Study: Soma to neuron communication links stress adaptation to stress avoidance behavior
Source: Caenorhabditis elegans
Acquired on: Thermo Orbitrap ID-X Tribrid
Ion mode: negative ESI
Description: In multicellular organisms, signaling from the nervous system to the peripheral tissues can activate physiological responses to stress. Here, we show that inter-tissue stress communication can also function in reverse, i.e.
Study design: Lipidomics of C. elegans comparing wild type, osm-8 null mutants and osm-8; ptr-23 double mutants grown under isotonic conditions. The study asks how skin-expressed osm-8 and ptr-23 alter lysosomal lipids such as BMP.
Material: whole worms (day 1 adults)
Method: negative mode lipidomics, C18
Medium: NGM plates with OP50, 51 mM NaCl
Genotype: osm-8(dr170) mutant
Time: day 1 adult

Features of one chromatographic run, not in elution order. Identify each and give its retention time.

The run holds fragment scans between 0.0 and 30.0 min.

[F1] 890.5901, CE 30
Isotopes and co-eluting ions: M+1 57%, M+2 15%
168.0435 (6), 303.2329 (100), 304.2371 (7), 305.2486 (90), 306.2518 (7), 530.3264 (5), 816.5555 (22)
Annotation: [M+CH3COO]- of PC 20:3_20:4, C48H82NO8P (rule-based lipid annotation). Chain lengths come from the fragments; sn-positions and double-bond positions are open. RT = 9.4 min.
Annotated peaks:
816.5555 = C47H79NO8P- (loss of C3H6O2)
530.3264 = C27H49NO7P-
305.2486 = C20H33O2-
303.2329 = C20H31O2-
168.0435 = C4H11NO4P-

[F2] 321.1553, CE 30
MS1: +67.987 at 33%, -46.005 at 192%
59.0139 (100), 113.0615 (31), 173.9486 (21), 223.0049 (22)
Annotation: Composition C14H25O8-; not identified further. RT = 9.4 min.
Annotated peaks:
113.0615 = C6H9O2-
59.0139 = C2H3O2-

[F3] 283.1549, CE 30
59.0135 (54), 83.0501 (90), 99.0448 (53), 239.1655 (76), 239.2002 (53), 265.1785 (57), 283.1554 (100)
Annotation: Composition C15H23O5-; not identified further. RT = 9.6 min.
Annotated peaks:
283.1554 = C15H23O5- (precursor)
239.1655 = C14H23O3- (loss of CO2)
99.0448 = C5H7O2-
83.0501 = C5H7O-
59.0135 = C2H3O2-

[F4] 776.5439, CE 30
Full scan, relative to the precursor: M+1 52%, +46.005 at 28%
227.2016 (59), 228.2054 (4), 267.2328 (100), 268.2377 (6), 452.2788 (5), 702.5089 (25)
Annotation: [M+CH3COO]- of PC 14:0_17:1, C39H76NO8P (rule-based lipid annotation). RT = 9.8 min.
Annotated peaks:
702.5089 = C38H73NO8P- (loss of C3H6O2)
452.2788 = C21H43NO7P-
267.2328 = C17H31O2-
227.2016 = C14H27O2-

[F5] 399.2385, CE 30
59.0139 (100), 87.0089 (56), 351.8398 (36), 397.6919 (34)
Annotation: Composition C21H35O7-; not identified further. RT = 9.4 min.
Annotated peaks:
87.0089 = C3H3O3-
59.0139 = C2H3O2-

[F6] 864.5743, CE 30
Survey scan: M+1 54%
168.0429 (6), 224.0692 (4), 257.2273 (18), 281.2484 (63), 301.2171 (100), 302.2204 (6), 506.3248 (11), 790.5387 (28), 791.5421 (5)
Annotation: phosphatidylcholine; PC 18:1_20:5; C46H80NO8P; [M+CH3COO]-. Chain lengths come from the fragments; sn-positions and double-bond positions are open. RT = 9.6 min.
Annotated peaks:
790.5387 = C45H77NO8P- (loss of C3H6O2)
506.3248 = C25H49NO7P-
301.2171 = C20H29O2-
281.2484 = C18H33O2-
257.2273 = C19H29-
224.0692 = C7H15NO5P-
168.0429 = C4H11NO4P-

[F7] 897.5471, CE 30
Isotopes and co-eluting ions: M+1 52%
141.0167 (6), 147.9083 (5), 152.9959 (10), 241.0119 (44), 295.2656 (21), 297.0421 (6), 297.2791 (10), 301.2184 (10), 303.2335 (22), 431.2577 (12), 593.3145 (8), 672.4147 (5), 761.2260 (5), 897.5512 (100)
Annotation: Lipid: PI 39:5 (C48H83O13P, [M-H]-). RT = 9.9 min.
Annotated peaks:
897.5512 = C48H82O13P- (precursor)
672.4147 = C39H61O7P-•
431.2577 = C22H40O6P-
303.2335 = C20H31O2-
297.2791 = C19H37O2-
241.0119 = C6H10O8P-
152.9959 = C3H6O5P-

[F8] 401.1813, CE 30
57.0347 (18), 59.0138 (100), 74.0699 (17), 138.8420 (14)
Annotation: Composition C19H29O9-; not identified further. RT = 9.2 min.
Annotated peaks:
59.0138 = C2H3O2-
57.0347 = C3H5O-

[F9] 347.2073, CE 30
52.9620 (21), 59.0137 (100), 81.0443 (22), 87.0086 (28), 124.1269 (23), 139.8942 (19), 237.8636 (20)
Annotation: Composition C17H31O7-; not identified further. This ion alone may not settle the call. RT = 9.9 min.
Annotated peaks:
87.0086 = C3H3O3-
59.0137 = C2H3O2-

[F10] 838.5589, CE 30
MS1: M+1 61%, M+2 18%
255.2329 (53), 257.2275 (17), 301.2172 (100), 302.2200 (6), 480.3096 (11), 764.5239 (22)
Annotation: Fragments are those of a phosphatidylcholine. Mass fits PC 16:0_20:5, C44H78NO8P, as [M+CH3COO]-. RT = 9.5 min.
Annotated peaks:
764.5239 = C43H75NO8P- (loss of C3H6O2)
480.3096 = C23H47NO7P-
301.2172 = C20H29O2-
257.2275 = C19H29-
255.2329 = C16H31O2-

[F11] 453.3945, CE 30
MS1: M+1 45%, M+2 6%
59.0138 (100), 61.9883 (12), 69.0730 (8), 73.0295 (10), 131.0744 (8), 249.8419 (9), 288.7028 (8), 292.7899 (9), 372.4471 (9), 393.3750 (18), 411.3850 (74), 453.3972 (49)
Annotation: Composition C28H53O4-; not identified further. Class: Fatty Acyls. RT = 9.3 min.
Annotated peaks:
453.3972 = C28H53O4- (precursor)
411.3850 = C26H51O3- (loss of C2H2O)
73.0295 = C3H5O2-
59.0138 = C2H3O2-

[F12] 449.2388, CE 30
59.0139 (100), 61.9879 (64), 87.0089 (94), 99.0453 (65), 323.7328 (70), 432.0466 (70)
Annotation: Composition C21H37O10-; not identified further. This ion alone may not settle the call. RT = 9.2 min.
Annotated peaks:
99.0453 = C5H7O2-
87.0089 = C3H3O3-
59.0139 = C2H3O2-

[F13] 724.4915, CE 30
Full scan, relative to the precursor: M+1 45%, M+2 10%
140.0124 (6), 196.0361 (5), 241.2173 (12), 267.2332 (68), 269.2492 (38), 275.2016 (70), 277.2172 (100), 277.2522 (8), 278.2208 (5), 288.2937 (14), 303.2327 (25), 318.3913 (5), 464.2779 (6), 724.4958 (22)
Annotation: Fragments are those of a phosphatidylethanolamine. Mass fits PE 35:4, C40H72NO8P, as [M-H]-. RT = 10.0 min.
Annotated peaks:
724.4958 = C40H71NO8P- (precursor)
464.2779 = C22H43NO7P-
303.2327 = C20H31O2-
277.2172 = C18H29O2-
275.2016 = C18H27O2-
269.2492 = C17H33O2-
267.2332 = C17H31O2-
241.2173 = C15H29O2-
140.0124 = C2H7NO4P-

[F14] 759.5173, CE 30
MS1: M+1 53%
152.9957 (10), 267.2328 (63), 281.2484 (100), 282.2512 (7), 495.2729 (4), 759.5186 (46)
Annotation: [M-H]- of PG 17:1_18:1, C41H77O10P (rule-based lipid annotation). RT = 10.2 min.
Annotated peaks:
759.5186 = C41H76O10P- (precursor)
495.2729 = C23H44O9P-
281.2484 = C18H33O2-
267.2328 = C17H31O2-
152.9957 = C3H6O5P-

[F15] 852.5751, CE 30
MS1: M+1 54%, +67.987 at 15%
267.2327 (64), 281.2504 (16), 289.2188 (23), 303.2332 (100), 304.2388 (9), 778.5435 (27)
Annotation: Level 3: PC 17:1_20:4 | C45H80NO8P | [M+CH3COO]-. RT = 9.4 min.
Annotated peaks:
303.2332 = C20H31O2-
267.2327 = C17H31O2-

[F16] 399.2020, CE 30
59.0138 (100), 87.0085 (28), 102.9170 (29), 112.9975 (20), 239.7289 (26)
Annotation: Composition C20H31O8-; not identified further. RT = 10.1 min.
Annotated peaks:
87.0085 = C3H3O3-
59.0138 = C2H3O2-

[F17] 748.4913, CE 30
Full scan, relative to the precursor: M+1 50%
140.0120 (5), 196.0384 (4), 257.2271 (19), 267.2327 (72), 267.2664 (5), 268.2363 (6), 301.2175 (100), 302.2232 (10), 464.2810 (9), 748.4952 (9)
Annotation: [M-H]- of PE 17:1_20:5, C42H72NO8P (rule-based lipid annotation). RT = 9.5 min.
Annotated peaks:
748.4952 = C42H71NO8P- (precursor)
301.2175 = C20H29O2-
267.2327 = C17H31O2-
257.2271 = C19H29-
196.0384 = C5H11NO5P-
140.0120 = C2H7NO4P-

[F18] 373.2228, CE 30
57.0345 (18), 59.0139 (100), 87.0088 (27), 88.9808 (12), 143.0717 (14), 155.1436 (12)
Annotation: Composition C19H33O7-; not identified further. RT = 9.8 min.
Annotated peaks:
155.1436 = C10H19O-
143.0717 = C7H11O3-
87.0088 = C3H3O3-
59.0139 = C2H3O2-
57.0345 = C3H5O-

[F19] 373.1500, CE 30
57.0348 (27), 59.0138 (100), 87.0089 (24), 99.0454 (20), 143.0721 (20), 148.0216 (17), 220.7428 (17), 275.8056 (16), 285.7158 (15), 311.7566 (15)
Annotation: Composition C17H25O9-; not identified further. RT = 9.5 min.
Annotated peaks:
143.0721 = C7H11O3-
99.0454 = C5H7O2-
87.0089 = C3H3O3-
59.0138 = C2H3O2-
57.0348 = C3H5O-

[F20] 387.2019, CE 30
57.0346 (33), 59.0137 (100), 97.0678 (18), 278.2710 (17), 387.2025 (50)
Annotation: Composition C19H31O8-; not identified further. RT = 10.1 min.
Annotated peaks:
387.2025 = C19H31O8- (precursor)
59.0137 = C2H3O2-
57.0346 = C3H5O-

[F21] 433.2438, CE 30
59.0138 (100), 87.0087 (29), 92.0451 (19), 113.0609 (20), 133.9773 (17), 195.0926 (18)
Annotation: Composition C21H37O9-; not identified further. This ion alone may not settle the call. RT = 9.8 min.
Annotated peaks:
113.0609 = C6H9O2-
87.0087 = C3H3O3-
59.0138 = C2H3O2-

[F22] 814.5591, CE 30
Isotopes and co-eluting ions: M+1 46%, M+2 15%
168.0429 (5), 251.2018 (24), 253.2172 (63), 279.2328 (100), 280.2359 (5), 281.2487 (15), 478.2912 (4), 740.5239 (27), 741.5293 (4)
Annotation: Lipid: PC 16:1_18:2 (C42H78NO8P, [M+CH3COO]-). RT = 9.2 min.
Annotated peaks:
740.5239 = C41H75NO8P- (loss of C3H6O2)
281.2487 = C18H33O2-
279.2328 = C18H31O2-
253.2172 = C16H29O2-
251.2018 = C16H27O2-
168.0429 = C4H11NO4P-

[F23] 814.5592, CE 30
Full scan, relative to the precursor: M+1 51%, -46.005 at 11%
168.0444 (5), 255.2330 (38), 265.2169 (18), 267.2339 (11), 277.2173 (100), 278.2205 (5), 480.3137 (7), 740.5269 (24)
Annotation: Head-group and chain ions give phosphatidylcholine: PC 16:0_18:3, C42H78NO8P, [M+CH3COO]-. RT = 10.0 min.
Annotated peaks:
277.2173 = C18H29O2-
267.2339 = C17H31O2-
265.2169 = C17H29O2-
255.2330 = C16H31O2-

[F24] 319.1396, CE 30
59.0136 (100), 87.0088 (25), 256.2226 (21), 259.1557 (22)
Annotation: Composition C14H23O8-; not identified further. RT = 9.8 min.
Annotated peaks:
87.0088 = C3H3O3-
59.0136 = C2H3O2-

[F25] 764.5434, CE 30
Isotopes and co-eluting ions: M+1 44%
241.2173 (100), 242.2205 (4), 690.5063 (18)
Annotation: Lipid: PC 15:0_15:0 (C38H76NO8P, [M+CH3COO]-). RT = 9.7 min.
Annotated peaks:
690.5063 = C37H73NO8P- (loss of C3H6O2)
241.2173 = C15H29O2-

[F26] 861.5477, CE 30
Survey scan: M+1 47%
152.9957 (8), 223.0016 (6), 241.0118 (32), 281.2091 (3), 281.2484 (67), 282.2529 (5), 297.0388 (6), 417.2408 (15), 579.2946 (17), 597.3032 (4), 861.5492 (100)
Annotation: PI 18:1_18:1, C45H83O13P, [M-H]-; phosphatidylinositol by its class-specific fragments. RT = 10.2 min.
Annotated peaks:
861.5492 = C45H82O13P- (precursor)
597.3032 = C27H50O12P-
579.2946 = C27H48O11P-
417.2408 = C21H38O6P-
297.0388 = C9H14O9P-
281.2484 = C18H33O2-
241.0118 = C6H10O8P-
223.0016 = C6H8O7P-
152.9957 = C3H6O5P-

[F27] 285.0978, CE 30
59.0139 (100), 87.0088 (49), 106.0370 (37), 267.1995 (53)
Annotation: Composition C13H17O7-; not identified further. RT = 9.7 min.
Annotated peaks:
87.0088 = C3H3O3-
59.0139 = C2H3O2-
